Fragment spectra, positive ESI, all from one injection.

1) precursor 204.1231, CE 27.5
204.1214 14 precursor
161.0297 3
158.1289 2
145.0489 8 C6H9O4+
144.1019 3 C7H14NO2+
119.0191 5
101.0088 4
85.0290 100 C4H5O2+ acylcarnitine marker
73.0291 2
71.0499 2
60.0816 11 C3H10N+ protonated trimethylamine
57.0344 3 C3H5O+
Result: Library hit: Acetylcarnitine; C9H17NO4; [M+H]+; CC(=O)OC(CC(=O)[O-])C[N+](C)(C)C. In shorthand, CAR 2:0. Regioisomers cannot be ruled out by MS2. Compound class: Fatty Acyls.

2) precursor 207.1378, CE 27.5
207.1379 52 precursor
189.1273 22 C13H17O+
161.0961 26 C11H13O+
149.0961 100 C10H13O+
147.0804 13 C10H11O+
143.0855 9 C11H11+
137.0961 11 C9H13O+
133.1013 9 C10H13+
123.0806 14 C8H11O+
121.1015 8 C9H13+
119.0858 13 C9H11+
107.0859 10 C8H11+
105.0703 20 C8H9+
79.0549 9 C6H7+
Result: Ion formula C13H19O2+; adduct and structure open.

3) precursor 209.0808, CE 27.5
209.0806 24 precursor
181.0859 22 C10H13O3+
177.0546 41 C10H9O3+
153.0910 19 C9H13O2+
149.0597 100 C9H9O2+
125.0599 24 C7H9O2+
121.0650 88 C8H9O+
106.0417 89 C7H6O+•
103.0546 22 C8H7+
97.0652 16 C6H9O+
95.0496 21 C6H7O+
93.0704 28 C7H9+
93.0340 35 C6H5O+
91.0548 55 C7H7+
Result: Ion formula C11H13O4+; adduct and structure open.

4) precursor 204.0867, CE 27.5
168.0654 9 C8H10NO3+
144.0656 28 C6H10NO3+
138.0549 100 C7H8NO2+
126.0551 43 C6H8NO2+
109.0287 8 C6H5O2+
98.0605 14 C5H8NO+
97.0290 7 C5H5O2+
96.0449 23 C5H6NO+
91.0549 3
84.0450 43 C4H6NO+
81.0341 5 C5H5O+
69.0342 5 C4H5O+
61.0293 3 C2H5O2+
56.0504 3 C3H6N+
Result: C8H15NO6, seen as [M+H-H2O]+. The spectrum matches N-acetylglucosamine, C1(O)C(CO)OC(O)C(N=C(C)O)C1O (MSI level 2). Alternative with the same formula: N-Acetyl-D-Mannosamine (CC(O)=NC(C=O)C(O)C(O)C(O)CO). Compound class: Organic oxygen compounds > Organooxygen compounds.

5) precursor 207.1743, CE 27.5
207.1744 73 precursor
189.1638 100 C14H21+
149.1325 67 C11H17+
147.1170 43 C11H15+
135.1169 96 C10H15+
133.1013 65 C10H13+
119.0858 63 C9H11+
107.0860 86 C8H11+
105.0703 49 C8H9+
95.0860 95 C7H11+
93.0704 62 C7H9+
91.0547 32 C7H7+
81.0705 39 C6H9+
67.0550 31 C5H7+
Result: Ion formula C14H23O+; adduct and structure open.

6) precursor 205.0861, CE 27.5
205.0860 89 precursor
187.0755 54 C12H11O2+
177.0914 22 C11H13O2+
173.0600 42 C11H9O2+
164.0469 48 C9H8O3+•
163.0755 56 C10H11O2+
159.0806 99 C11H11O+
149.0235 64 C8H5O3+
145.1013 28
145.0649 98 C10H9O+
131.0857 32 C10H11+
117.0703 100 C9H9+
115.0546 46 C9H7+
91.0548 35 C7H7+
Result: Ion formula C12H13O3+; adduct and structure open.

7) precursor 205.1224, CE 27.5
205.1223 100 precursor
176.0831 8 C11H12O2+•
173.0961 81 C12H13O+
163.0753 11 C10H11O2+
161.0600 6 C10H9O2+
158.0726 15 C11H10O+•
145.1012 63 C11H13+
145.0648 31 C10H9O+
144.0569 10 C10H8O+•
131.0493 22 C9H7O+
130.0780 12 C10H10+•
117.0702 14 C9H9+
105.0703 12 C8H9+
103.0548 8 C8H7+
Result: Ion formula C13H17O2+; adduct and structure open.

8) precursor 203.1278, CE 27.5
175.0753 15
167.1068 20 C10H15O2+
149.0961 19 C10H13O+
131.0854 11 C10H11+
125.0961 11 C8H13O+
121.1015 29 C9H13+
107.0859 37 C8H11+
105.0703 11 C8H9+
93.0705 27 C7H9+
83.0498 12 C5H7O+
81.0705 11 C6H9+
79.0549 26 C6H7+
71.0499 100 C4H7O+
67.0551 16 C5H7+
Result: C10H19O4+; most likely C10H18O4 as [M+H]+. No structure assigned.

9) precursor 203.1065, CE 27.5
203.1065 48 precursor
175.1118 41 C12H15O+
161.0961 34 C11H13O+
160.0883 18 C11H12O+•
157.1013 28 C12H13+
147.1169 26 C11H15+
142.0778 28 C11H10+•
133.1012 18 C10H13+
121.0649 33 C8H9O+
119.0858 43 C9H11+
105.0703 100 C8H9+
91.0547 20 C7H7+
69.0343 78 C4H5O+
55.0551 19 C4H7+
Result: Ion formula C13H15O2+; adduct and structure open.

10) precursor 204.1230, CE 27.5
204.1215 16 precursor
158.1287 2
145.0494 8 C6H9O4+ (*CC(CC(=O)O)OC(C)=O)
144.1020 2 C7H14NO2+
85.0290 100 C4H5O2+ acylcarnitine marker
60.0816 13 C3H10N+ protonated trimethylamine
Result: C9H18NO4, seen as [M]+. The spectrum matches Acetylcarnitine, CC(=O)OC(CC(=O)O)C[N+](C)(C)C (MSI level 2). Stereochemistry is not determined. Compound class: Fatty Acyls.

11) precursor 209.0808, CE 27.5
209.0807 82 precursor
177.0546 61 C10H9O3+
149.0961 38
149.0597 99 C9H9O2+
148.0518 35 C9H8O2+•
131.0856 28 C10H11+
121.0650 100 C8H9O+
106.0417 68 C7H6O+•
103.0546 34 C8H7+
93.0704 40 C7H9+
93.0340 26 C6H5O+
91.0548 60 C7H7+
79.0549 28 C6H7+
55.0187 26 C3H3O+
Result: Ion formula C11H13O4+; adduct and structure open.

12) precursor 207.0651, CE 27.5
207.0651 100 precursor
192.0414 2 C10H8O4+•
179.0698 1 C10H11O3+
175.0389 4 C10H7O3+
167.0339 2 C8H7O4+
164.0471 1 C9H8O3+•
161.0597 1 C10H9O2+
149.0233 1 C8H5O3+
147.0441 4 C9H7O2+
119.0494 5 C8H7O+
105.0701 2 C8H9+
91.0548 5 C7H7+
85.0290 2 C4H5O2+
83.0134 1 C4H3O2+
Result: Ion formula C11H11O4+; adduct and structure open.

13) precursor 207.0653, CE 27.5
207.0651 100 precursor
192.0414 23 C10H8O4+•
179.0703 36 C10H11O3+
175.0389 29 C10H7O3+
164.0468 46 C9H8O3+•
161.0960 14
161.0598 25 C10H9O2+
151.0754 24 C9H11O2+
149.0233 33 C8H5O3+
147.0440 51 C9H7O2+
136.0521 16 C8H8O2+•
119.0494 62 C8H7O+
105.0703 18 C8H9+
91.0548 76 C7H7+
Result: Ion formula C11H11O4+; adduct and structure open.

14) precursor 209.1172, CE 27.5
209.1171 100 precursor
194.0938 70 C11H14O3+•
181.0858 79 C10H13O3+
179.0703 32 C10H11O3+
178.0988 60 C11H14O2+•
177.0908 16 C11H13O2+
168.0782 30 C9H12O3+•
166.0625 22 C9H10O3+•
163.0754 29 C10H11O2+
153.0546 16 C8H9O3+
151.0753 26 C9H11O2+
147.0441 21 C9H7O2+
121.0650 22 C8H9O+
91.0547 17 C7H7+
Result: Ion formula C12H17O3+; adduct and structure open.

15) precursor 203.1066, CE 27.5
203.1066 100 precursor
188.0832 86 C12H12O2+•
173.0598 16 C11H9O2+
172.0883 9 C12H12O+•
171.0805 27 C12H11O+
160.0884 6
147.1169 6 C11H15+
145.1012 6 C11H13+
145.0648 11 C10H9O+
143.0856 43 C11H11+
133.1013 7 C10H13+
128.0621 13 C10H8+•
119.0859 7 C9H11+
105.0703 6 C8H9+
Result: Ion formula C13H15O2+; adduct and structure open.

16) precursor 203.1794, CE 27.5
203.1795 100 precursor
161.1326 25 C12H17+
147.1168 61 C11H15+
133.1012 66 C10H13+
119.0858 50 C9H11+
109.1016 33 C8H13+
107.0859 29 C8H11+
105.0702 52 C8H9+
95.0861 44 C7H11+
93.0704 16 C7H9+
91.0547 22 C7H7+
81.0706 21 C6H9+
69.0706 16 C5H9+
67.0550 18 C5H7+
Result: Ion formula C15H23+; adduct and structure open.

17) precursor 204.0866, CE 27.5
189.0867 17
186.0760 5 C8H12NO4+
168.0654 9 C8H10NO3+
144.0888 7
144.0656 25 C6H10NO3+
138.0549 100 C7H8NO2+
126.0551 41 C6H8NO2+
109.0288 5 C6H5O2+
98.0605 12 C5H8NO+
97.0289 7 C5H5O2+
96.0449 23 C5H6NO+
84.0450 40 C4H6NO+
81.0342 5 C5H5O+
69.0343 5 C4H5O+
Result: Neutral formula C8H15NO6 ([M+H-H2O]+); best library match N-acetylglucosamine, SMILES C1(N=C(C)O)C(O)OC(CO)C(O)C1O. The spectrum does not separate it from N-Acetyl-D-Mannosamine (CC(O)=NC(C=O)C(O)C(O)C(O)CO). Compound class: Organic oxygen compounds > Organooxygen compounds.

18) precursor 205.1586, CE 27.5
205.1587 100 precursor
187.1481 52 C14H19+
175.1481 79 C13H19+
173.1326 34 C13H17+
145.1012 92 C11H13+
133.1012 43 C10H13+
131.0856 48 C10H11+
123.1170 71 C9H15+
119.0858 63 C9H11+
107.0859 30 C8H11+
105.0702 79 C8H9+
95.0861 46 C7H11+
83.0498 31 C5H7O+
81.0705 97 C6H9+
Result: Ion formula C14H21O+; adduct and structure open.

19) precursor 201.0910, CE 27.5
201.0909 49 precursor
186.0675 22 C12H10O2+•
183.0921 9
173.0962 69 C12H13O+
158.0726 100 C11H10O+•
155.0855 19 C12H11+
145.1012 65 C11H13+
143.0856 58 C11H11+
130.0778 48 C10H10+•
129.0701 14 C10H9+
128.0621 23 C10H8+•
117.0701 17 C9H9+
115.0546 10 C9H7+
105.0703 20 C8H9+
Result: Ion formula C13H13O2+; adduct and structure open.

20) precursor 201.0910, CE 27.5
201.0910 31 precursor
186.0675 19 C12H10O2+•
183.0922 9
173.0962 67 C12H13O+
158.0726 100 C11H10O+•
155.0855 19 C12H11+
145.1012 61 C11H13+
143.0856 59 C11H11+
130.0778 48 C10H10+•
129.0702 10 C10H9+
128.0622 23 C10H8+•
117.0702 10 C9H9+
115.0545 8 C9H7+
105.0703 18 C8H9+
Result: Ion formula C13H13O2+; adduct and structure open.

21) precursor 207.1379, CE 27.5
207.1377 100 precursor
189.1270 47 C13H17O+
179.0702 29
165.0910 39 C10H13O2+
164.0467 37
151.0753 32 C9H11O2+
147.0805 24 C10H11O+
147.0440 26
133.0648 60 C9H9O+
119.0857 46 C9H11+
119.0494 29 C8H7O+
109.0286 73 C6H5O2+
105.0702 52 C8H9+
91.0547 50 C7H7+
Result: Ion formula C13H19O2+; adduct and structure open.

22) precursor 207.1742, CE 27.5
207.1744 53 precursor
189.1637 68 C14H21+
151.1117 17 C10H15O+
147.1168 28 C11H15+
135.1169 100 C10H15+
133.1012 45 C10H13+
119.0857 36 C9H11+
109.1015 16 C8H13+
107.0859 68 C8H11+
105.0703 27 C8H9+
95.0860 30 C7H11+
93.0704 32 C7H9+
91.0547 14 C7H7+
81.0705 19 C6H9+
Result: Ion formula C14H23O+; adduct and structure open.

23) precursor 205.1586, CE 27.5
205.1586 87 precursor
187.1482 52 C14H19+
175.1481 70 C13H19+
173.1326 33 C13H17+
145.1012 100 C11H13+
133.1013 47 C10H13+
131.0856 56 C10H11+
123.1170 64 C9H15+
119.0858 59 C9H11+
107.0859 31 C8H11+
105.0703 75 C8H9+
95.0860 48 C7H11+
91.0547 28 C7H7+
81.0705 79 C6H9+
Result: Ion formula C14H21O+; adduct and structure open.

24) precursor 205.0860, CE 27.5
205.0859 30 precursor
187.0753 100 C12H11O2+
169.0646 11 C12H9O+
159.0805 58 C11H11O+
149.0234 19 C8H5O3+
144.0570 29 C10H8O+•
141.0699 42 C11H9+
131.0856 42 C10H11+
131.0492 11 C9H7O+
129.0701 12 C10H9+
117.0703 16 C9H9+
115.0545 24 C9H7+
91.0548 31 C7H7+
71.0135 11 C3H3O2+
Result: C12H13O3+; most likely C12H12O3 as [M+H]+. No structure assigned.
Ranked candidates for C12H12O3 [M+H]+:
7% 3-butylidene-7-hydroxyphthalide, CCCC=C1OC(=O)c2c(O)cccc21
5% 3-butylidene-4-hydroxy-2-benzofuran-1-one, CCCC=C1OC(=O)c2cccc(O)c21
88% not listed

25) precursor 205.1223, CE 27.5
205.1222 15 precursor
159.1169 6 C12H15+
149.0234 7
145.1011 3
145.0650 4 C10H9O+
131.0855 4
121.0650 100 C8H9O+
117.0701 5 C9H9+
105.0703 3
103.0547 4 C8H7+
95.0497 4 C6H7O+
93.0704 61 C7H9+
91.0547 19 C7H7+
53.0394 4
Result: Ion formula C13H17O2+; adduct and structure open.

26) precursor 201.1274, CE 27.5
201.1273 64 precursor
186.1038 41 C13H14O+•
173.1325 100 C13H17+
173.0966 14 C12H13O+
172.0882 14 C12H12O+•
159.1169 19 C12H15+
158.1091 39 C12H14+•
145.1012 49 C11H13+
143.0856 34 C11H11+
133.1012 39 C10H13+
131.0856 44 C10H11+
119.0857 20 C9H11+
118.9675 13
105.0703 16 C8H9+
Result: Ion formula C14H17O+; adduct and structure open.

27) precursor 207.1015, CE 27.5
207.1011 9 precursor
189.0909 20 C12H13O2+
163.0753 100 C10H11O2+
161.0960 44 C11H13O+
161.0597 34 C10H9O2+
147.0803 14 C10H11O+
143.0856 10 C11H11+
137.0961 11 C9H13O+
133.1012 11 C10H13+
119.0857 11 C9H11+
117.0701 10 C9H9+
109.1015 8 C8H13+
105.0702 16 C8H9+
91.0547 15 C7H7+
Result: C12H15O3+; most likely C12H14O3 as [M+H]+. No structure assigned.
Ranked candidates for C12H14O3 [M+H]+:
43% COc1cc(CCCO)cc2ccoc12
57% not listed

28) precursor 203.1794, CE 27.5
203.1794 100 precursor
161.1325 32 C12H17+
147.1167 60 C11H15+
145.1012 15 C11H13+
133.1012 62 C10H13+
121.1014 14 C9H13+
119.0857 67 C9H11+
109.1015 22 C8H13+
107.0857 17 C8H11+
105.0703 48 C8H9+
95.0860 34 C7H11+
91.0547 13 C7H7+
81.0705 13 C6H9+
69.0706 13 C5H9+
Result: Ion formula C15H23+; adduct and structure open.

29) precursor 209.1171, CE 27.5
209.1170 100 precursor
194.0937 67 C11H14O3+•
181.0858 77 C10H13O3+
179.0704 25 C10H11O3+
178.0988 61 C11H14O2+•
168.0781 24 C9H12O3+•
166.0626 21 C9H10O3+•
163.0753 26 C10H11O2+
153.0546 19 C8H9O3+
151.0754 29 C9H11O2+
147.0439 23 C9H7O2+
135.0806 19 C9H11O+
121.0650 26 C8H9O+
91.0547 21 C7H7+
Result: Ion formula C12H17O3+; adduct and structure open.

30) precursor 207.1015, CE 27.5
189.0909 24 C12H13O2+
162.0632 4
161.0959 23 C11H13O+
161.0596 100 C10H9O2+
148.0518 5
146.0726 6
131.0855 3
131.0492 6 C9H7O+
129.0700 5 C10H9+
121.0649 4
119.0858 3
119.0494 4 C8H7O+
105.0702 7 C8H9+
91.0547 10 C7H7+
Result: C12H15O3+; most likely C12H14O3 as [M+H]+. No structure assigned.
Ranked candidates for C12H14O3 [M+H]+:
43% COc1cc(CCCO)cc2ccoc12
57% not listed

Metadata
Source given for the study: Callistemon rigidus
MS platform: Q Exactive
Project: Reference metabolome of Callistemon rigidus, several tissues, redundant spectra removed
